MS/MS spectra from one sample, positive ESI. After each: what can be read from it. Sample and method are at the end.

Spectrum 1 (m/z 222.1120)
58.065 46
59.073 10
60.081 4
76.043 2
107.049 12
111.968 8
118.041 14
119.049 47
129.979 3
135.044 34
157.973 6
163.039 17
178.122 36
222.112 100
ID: Composition C12H16NO3+; not identified further. Confidence 1.00. Observed at 388 s.
Assigned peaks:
222.112 C12H16NO3+ (precursor)
178.122 C11H16NO+ loss of CO2
163.039 C9H7O3+ loss of C3H9N
135.044 C8H7O2+ loss of C4H9NO
119.049 C8H7O+
118.041 C8H6O+•
107.049 C7H7O+
60.081 C3H10N+
58.065 C3H8N+

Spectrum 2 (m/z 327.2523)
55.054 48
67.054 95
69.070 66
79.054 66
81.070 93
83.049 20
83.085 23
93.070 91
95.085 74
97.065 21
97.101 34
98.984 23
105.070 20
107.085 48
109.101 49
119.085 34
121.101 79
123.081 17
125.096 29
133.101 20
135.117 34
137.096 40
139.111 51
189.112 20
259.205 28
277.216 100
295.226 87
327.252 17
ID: Ion C19H35O4+, likely [M+H]+ of C19H34O4; structure open. Likely class: Fatty Acyls. Confidence 0.95. Observed at 392 s.
Candidates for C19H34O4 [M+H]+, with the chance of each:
CCCCCC(=O)CCCC(=O)CCCCCCCC(=O)OC (in silico) (12%)
something else (88%)
Assigned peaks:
327.252 C19H35O4+ (precursor)
295.226 C18H31O3+ loss of CH4O
277.216 C18H29O2+ loss of CH6O2
259.205 C18H27O+ loss of CH8O3
189.112 C9H17O4+
139.111 C9H15O+
137.096 C9H13O+
135.117 C10H15+
133.101 C10H13+
125.096 C8H13O+
123.081 C8H11O+
121.101 C9H13+
119.085 C9H11+
109.101 C8H13+
107.085 C8H11+
105.070 C8H9+
97.101 C7H13+
97.065 C6H9O+
95.085 C7H11+
93.070 C7H9+
83.085 C6H11+
83.049 C5H7O+
81.070 C6H9+
79.054 C6H7+
69.070 C5H9+
67.054 C5H7+
55.054 C4H7+

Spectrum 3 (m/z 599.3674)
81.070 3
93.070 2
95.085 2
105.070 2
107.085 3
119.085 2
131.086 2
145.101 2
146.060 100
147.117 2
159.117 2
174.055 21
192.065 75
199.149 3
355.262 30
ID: Ion C34H51N2O7+, likely [M+NH4]+ of C34H47NO7; structure open. Likely class: Steroids and steroid derivatives. Confidence 0.97. Observed at 393 s.
Candidates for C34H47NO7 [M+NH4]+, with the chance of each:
CC(CCC(=O)O)C1CCC2C3C(O)CC4CC(OC(=O)CC5C(=O)Nc6ccccc65)CCC4(C)C3CC(O)C12C (in silico) (15%)
something else (85%)
Assigned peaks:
355.262 C24H35O2+
192.065 C10H10NO3+
174.055 C10H8NO2+
146.060 C9H8NO+

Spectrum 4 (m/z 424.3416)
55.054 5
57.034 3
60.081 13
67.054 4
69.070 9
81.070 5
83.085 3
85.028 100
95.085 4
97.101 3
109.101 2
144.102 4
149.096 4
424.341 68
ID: Composition C25H46NO4+; not identified further. Likely class: Fatty Acyls. Confidence 1.00. Observed at 393 s.
Assigned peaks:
424.341 C25H46NO4+ (precursor)
149.096 C10H13O+
85.028 C4H5O2+
81.070 C6H9+
69.070 C5H9+
60.081 C3H10N+
55.054 C4H7+

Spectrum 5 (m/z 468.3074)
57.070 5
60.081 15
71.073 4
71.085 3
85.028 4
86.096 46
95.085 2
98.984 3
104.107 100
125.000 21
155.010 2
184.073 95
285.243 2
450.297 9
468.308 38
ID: Fragments are those of a lysophosphatidylcholine. Mass fits LPC 14:0, C22H46NO7P, as [M+H]+. Observed at 394 s.
Assigned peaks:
468.308 C22H47NO7P+ (precursor)
450.297 C22H45NO6P+ loss of H2O
184.073 C5H15NO4P+
125.000 C2H6O4P+
104.107 C5H14NO+
86.096 C5H12N+
60.081 C3H10N+
57.070 C4H9+

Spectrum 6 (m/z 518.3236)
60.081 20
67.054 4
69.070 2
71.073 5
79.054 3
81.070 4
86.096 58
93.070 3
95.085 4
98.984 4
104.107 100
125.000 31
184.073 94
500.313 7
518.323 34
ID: Lipid: LPC 18:3 (C26H48NO7P, [M+H]+). Observed at 396 s.
Assigned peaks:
518.323 C26H49NO7P+ (precursor)
500.313 C26H47NO6P+ loss of H2O
184.073 C5H15NO4P+
125.000 C2H6O4P+
104.107 C5H14NO+
86.096 C5H12N+
81.070 C6H9+
60.081 C3H10N+

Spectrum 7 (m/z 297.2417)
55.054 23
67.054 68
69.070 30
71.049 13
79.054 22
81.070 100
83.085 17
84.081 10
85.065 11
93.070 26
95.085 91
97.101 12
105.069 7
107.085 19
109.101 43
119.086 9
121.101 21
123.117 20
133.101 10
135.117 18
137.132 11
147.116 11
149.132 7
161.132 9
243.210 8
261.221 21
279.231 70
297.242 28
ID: Composition C18H33O3+; not identified further. Confidence 1.00. Observed at 397 s.
Assigned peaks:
297.242 C18H33O3+ (precursor)
279.231 C18H31O2+ loss of H2O
261.221 C18H29O+ loss of 2 H2O
243.210 C18H27+ loss of 3 H2O
161.132 C12H17+
149.132 C11H17+
147.116 C11H15+
137.132 C10H17+
135.117 C10H15+
133.101 C10H13+
123.117 C9H15+
121.101 C9H13+
119.086 C9H11+
109.101 C8H13+
107.085 C8H11+
105.069 C8H9+
97.101 C7H13+
95.085 C7H11+
93.070 C7H9+
85.065 C5H9O+
83.085 C6H11+
81.070 C6H9+
79.054 C6H7+
71.049 C4H7O+
69.070 C5H9+
67.054 C5H7+
55.054 C4H7+

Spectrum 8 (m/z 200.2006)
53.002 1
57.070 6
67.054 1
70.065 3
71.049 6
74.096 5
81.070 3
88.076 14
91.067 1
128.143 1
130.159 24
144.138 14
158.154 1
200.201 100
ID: Ion C12H26NO+, likely [M+H]+ of C12H25NO; structure open. Confidence 0.99. Observed at 399 s.
Candidates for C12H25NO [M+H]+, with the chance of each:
N,N-dibutylbutanamide, CCCCN(CCCC)C(=O)CCC (47%)
something else (53%)
Assigned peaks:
200.201 C12H26NO+ (precursor)
144.138 C8H18NO+ loss of C4H8
130.159 C8H20N+ loss of C4H6O
88.076 C4H10NO+
81.070 C6H9+
74.096 C4H12N+
71.049 C4H7O+
70.065 C4H8N+
67.054 C5H7+
57.070 C4H9+

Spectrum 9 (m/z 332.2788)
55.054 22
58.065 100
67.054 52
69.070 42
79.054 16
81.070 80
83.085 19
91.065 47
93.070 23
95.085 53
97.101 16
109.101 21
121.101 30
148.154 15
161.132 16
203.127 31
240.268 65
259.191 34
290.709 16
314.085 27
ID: Composition C18H38NO4+; not identified further. Likely class: Fatty Acyls. Confidence 0.91. Observed at 403 s.
Assigned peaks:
259.191 C14H27O4+ loss of C4H11N
240.268 C16H34N+ loss of C2H4O4
203.127 C10H19O4+
161.132 C12H17+
121.101 C9H13+
109.101 C8H13+
97.101 C7H13+
95.085 C7H11+
93.070 C7H9+
83.085 C6H11+
81.070 C6H9+
79.054 C6H7+
69.070 C5H9+
67.054 C5H7+
55.054 C4H7+

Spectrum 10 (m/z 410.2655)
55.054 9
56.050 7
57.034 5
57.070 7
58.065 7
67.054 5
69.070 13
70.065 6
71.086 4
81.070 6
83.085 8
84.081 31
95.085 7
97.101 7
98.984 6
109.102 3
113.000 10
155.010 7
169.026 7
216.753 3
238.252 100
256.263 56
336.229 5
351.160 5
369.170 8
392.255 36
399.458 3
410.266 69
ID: [M+H]+ of LPE O-14:1, C19H40NO6P. Confidence 0.91. Observed at 404 s.
Assigned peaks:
410.266 C19H41NO6P+ (precursor)
392.255 C19H39NO5P+ loss of H2O
336.229 C16H35NO4P+ loss of C3H6O2
256.263 C16H34NO+
238.252 C16H32N+
169.026 C4H10O5P+
155.010 C3H8O5P+
113.000 CH6O4P+
98.984 H4O4P+
97.101 C7H13+
95.085 C7H11+
84.081 C5H10N+
83.085 C6H11+
81.070 C6H9+
70.065 C4H8N+
69.070 C5H9+
67.054 C5H7+
58.065 C3H8N+
57.070 C4H9+
57.034 C3H5O+
56.050 C3H6N+
55.054 C4H7+

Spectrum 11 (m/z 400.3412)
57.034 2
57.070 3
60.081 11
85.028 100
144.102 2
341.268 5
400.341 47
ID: Composition C23H46NO4+; not identified further. Likely class: Fatty Acyls. Confidence 1.00. Observed at 404 s.
Assigned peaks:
400.341 C23H46NO4+ (precursor)
341.268 C20H37O4+ loss of C3H9N
85.028 C4H5O2+
60.081 C3H10N+

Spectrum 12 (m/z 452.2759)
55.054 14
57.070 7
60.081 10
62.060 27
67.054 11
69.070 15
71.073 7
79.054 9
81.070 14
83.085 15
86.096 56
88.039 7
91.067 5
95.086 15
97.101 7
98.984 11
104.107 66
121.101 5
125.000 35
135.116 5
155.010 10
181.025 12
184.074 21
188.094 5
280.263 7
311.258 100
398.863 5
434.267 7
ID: Composition C21H43NO7P+; not identified further. Likely class: Glycerophospholipids. Confidence 0.99. Observed at 407 s.
Assigned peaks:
434.267 C21H41NO6P+ loss of H2O
311.258 C19H35O3+
280.263 C18H34NO+
184.074 C5H15NO4P+
181.025 C5H10O5P+
155.010 C3H8O5P+
135.116 C10H15+
125.000 C2H6O4P+
121.101 C9H13+
104.107 C5H14NO+
98.984 H4O4P+
97.101 C7H13+
95.086 C7H11+
88.039 C3H6NO2+
86.096 C5H12N+
83.085 C6H11+
81.070 C6H9+
79.054 C6H7+
69.070 C5H9+
67.054 C5H7+
62.060 C2H8NO+
60.081 C3H10N+
57.070 C4H9+
55.054 C4H7+

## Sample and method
Source: Mus musculus
Acquired on: Q Exactive
Run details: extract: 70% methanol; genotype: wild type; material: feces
Study: BAAT knockout mouse metabolome
Keywords: Mouse, bile acid, BAAT
Repository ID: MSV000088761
